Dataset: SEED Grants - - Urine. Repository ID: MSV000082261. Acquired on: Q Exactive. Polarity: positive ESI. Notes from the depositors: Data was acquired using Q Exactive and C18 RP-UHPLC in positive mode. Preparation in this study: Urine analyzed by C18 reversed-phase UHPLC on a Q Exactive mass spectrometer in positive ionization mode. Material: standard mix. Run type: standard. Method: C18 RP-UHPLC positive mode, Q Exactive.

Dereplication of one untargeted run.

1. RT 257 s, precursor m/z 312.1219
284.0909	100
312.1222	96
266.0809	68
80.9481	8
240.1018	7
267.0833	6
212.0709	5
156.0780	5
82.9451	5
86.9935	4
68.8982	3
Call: Best ion formula, uncertain: C18H18NO4+. Confidence 0.80.
Fragment ions: m/z 212.0709 C13H10NO2+ loss of C5H8O2; m/z 240.1018 C15H14NO2+ loss of C3H4O2; m/z 266.0809 C16H12NO3+ loss of C2H6O; m/z 284.0909 C16H14NO4+ loss of C2H4; m/z 312.1222 C18H18NO4+ precursor

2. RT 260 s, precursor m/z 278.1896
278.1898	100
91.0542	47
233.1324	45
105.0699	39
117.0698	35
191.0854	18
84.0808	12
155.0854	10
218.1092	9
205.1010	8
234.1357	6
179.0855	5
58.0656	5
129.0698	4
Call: Level 2: Amitriptyline | C20H23N | [M+H]+ | CN(C)CCC=C1c2ccccc2CCc2ccccc21.
Fragment ions: m/z 58.0656 C3H8N+ dimethyliminium; m/z 84.0808 C5H10N+ loss of C15H14; m/z 91.0542 C7H7+ benzyl/tropylium; m/z 105.0699 C8H9+ loss of C12H15N; m/z 117.0698 C9H9+ loss of C11H15N; m/z 129.0698 C10H9+ loss of C10H15N; m/z 155.0854 C12H11+ loss of C8H13N; m/z 179.0855 C14H11+ loss of C6H13N; m/z 191.0854 C15H11+ loss of C5H13N; m/z 205.1010 C16H13+ (piece *C=C1c2ccccc2CCc2ccccc21); m/z 218.1092 C17H14+•; m/z 233.1324 C18H17+ loss of C2H7N; m/z 278.1898 C20H24N+ precursor

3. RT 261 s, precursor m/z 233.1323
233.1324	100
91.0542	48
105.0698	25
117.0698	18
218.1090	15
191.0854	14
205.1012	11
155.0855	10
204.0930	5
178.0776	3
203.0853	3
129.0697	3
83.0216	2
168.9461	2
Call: Ion formula C18H17+; adduct and structure open. Confidence 1.00. Possibly an in-source product of 2.
Fragment ions: m/z 91.0542 C7H7+ loss of C11H10; m/z 105.0698 C8H9+ loss of C10H8; m/z 117.0698 C9H9+ loss of C9H8; m/z 129.0697 C10H9+ loss of C8H8; m/z 155.0855 C12H11+ loss of C6H6; m/z 191.0854 C15H11+ loss of C3H6; m/z 203.0853 C16H11+ loss of C2H6; m/z 205.1012 C16H13+ loss of C2H4; m/z 218.1090 C17H14+•; m/z 233.1324 C18H17+ precursor

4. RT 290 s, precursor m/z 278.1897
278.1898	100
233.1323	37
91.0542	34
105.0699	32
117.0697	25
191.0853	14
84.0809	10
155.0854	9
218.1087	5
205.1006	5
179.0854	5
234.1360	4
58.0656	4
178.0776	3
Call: [M+H]+ of Amitriptyline (C20H23N); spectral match. c1ccc2c(c1)CCc1ccccc1C2=CCCN(C)C Stereochemistry is not determined. (Benzenoids > Dibenzocycloheptenes).
Fragment ions: m/z 58.0656 C3H8N+ dimethyliminium; m/z 84.0809 C5H10N+ loss of C15H14; m/z 91.0542 C7H7+ benzyl/tropylium; m/z 105.0699 C8H9+ loss of C12H15N; m/z 117.0697 C9H9+ loss of C11H15N; m/z 155.0854 C12H11+ loss of C8H13N; m/z 179.0854 C14H11+ loss of C6H13N; m/z 191.0853 C15H11+ loss of C5H13N; m/z 205.1006 C16H13+ (piece *C=C1c2ccccc2CCc2ccccc21); m/z 218.1087 C17H14+•; m/z 233.1323 C18H17+ loss of C2H7N; m/z 278.1898 C20H24N+ precursor

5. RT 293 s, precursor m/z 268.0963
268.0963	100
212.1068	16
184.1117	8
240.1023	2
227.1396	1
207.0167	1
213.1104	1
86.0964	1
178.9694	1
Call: Ion formula C16H14NO3+; adduct and structure open. Confidence 0.99.
Fragment ions: m/z 184.1117 C13H14N+ loss of C3O3; m/z 212.1068 C14H14NO+ loss of C2O2; m/z 240.1023 C15H14NO2+ loss of CO; m/z 268.0963 C16H14NO3+ precursor

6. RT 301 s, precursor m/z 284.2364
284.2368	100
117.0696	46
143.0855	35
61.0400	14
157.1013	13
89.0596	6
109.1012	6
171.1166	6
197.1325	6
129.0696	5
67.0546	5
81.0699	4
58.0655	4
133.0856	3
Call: Ion formula C20H30N+; adduct and structure open. Confidence 1.00.
Fragment ions: m/z 58.0655 C3H8N+; m/z 67.0546 C5H7+; m/z 81.0699 C6H9+; m/z 109.1012 C8H13+ loss of C12H17N; m/z 117.0696 C9H9+ loss of C11H21N; m/z 129.0696 C10H9+ loss of C10H21N; m/z 143.0855 C11H11+ loss of C9H19N; m/z 157.1013 C12H13+ loss of C8H17N; m/z 171.1166 C13H15+ loss of C7H15N; m/z 197.1325 C15H17+ loss of C5H13N; m/z 284.2368 C20H30N+ precursor

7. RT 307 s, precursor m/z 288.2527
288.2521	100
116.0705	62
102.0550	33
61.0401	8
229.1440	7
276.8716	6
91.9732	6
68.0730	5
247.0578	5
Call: Ion formula C16H34NO3+; adduct and structure open. Confidence 0.98.
Fragment ions: m/z 102.0550 C4H8NO2+ loss of C12H26O; m/z 116.0705 C5H10NO2+ loss of C11H24O; m/z 288.2521 C16H34NO3+ precursor

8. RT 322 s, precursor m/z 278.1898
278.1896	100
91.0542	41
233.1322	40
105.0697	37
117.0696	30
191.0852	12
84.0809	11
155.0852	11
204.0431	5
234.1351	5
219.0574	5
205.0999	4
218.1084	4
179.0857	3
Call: Ion formula C20H24N+; adduct and structure open. Confidence 1.00.
Fragment ions: m/z 84.0809 C5H10N+ loss of C15H14; m/z 91.0542 C7H7+ loss of C13H17N; m/z 105.0697 C8H9+ loss of C12H15N; m/z 117.0696 C9H9+ loss of C11H15N; m/z 155.0852 C12H11+ loss of C8H13N; m/z 179.0857 C14H11+ loss of C6H13N; m/z 191.0852 C15H11+ loss of C5H13N; m/z 233.1322 C18H17+ loss of C2H7N; m/z 278.1896 C20H24N+ precursor
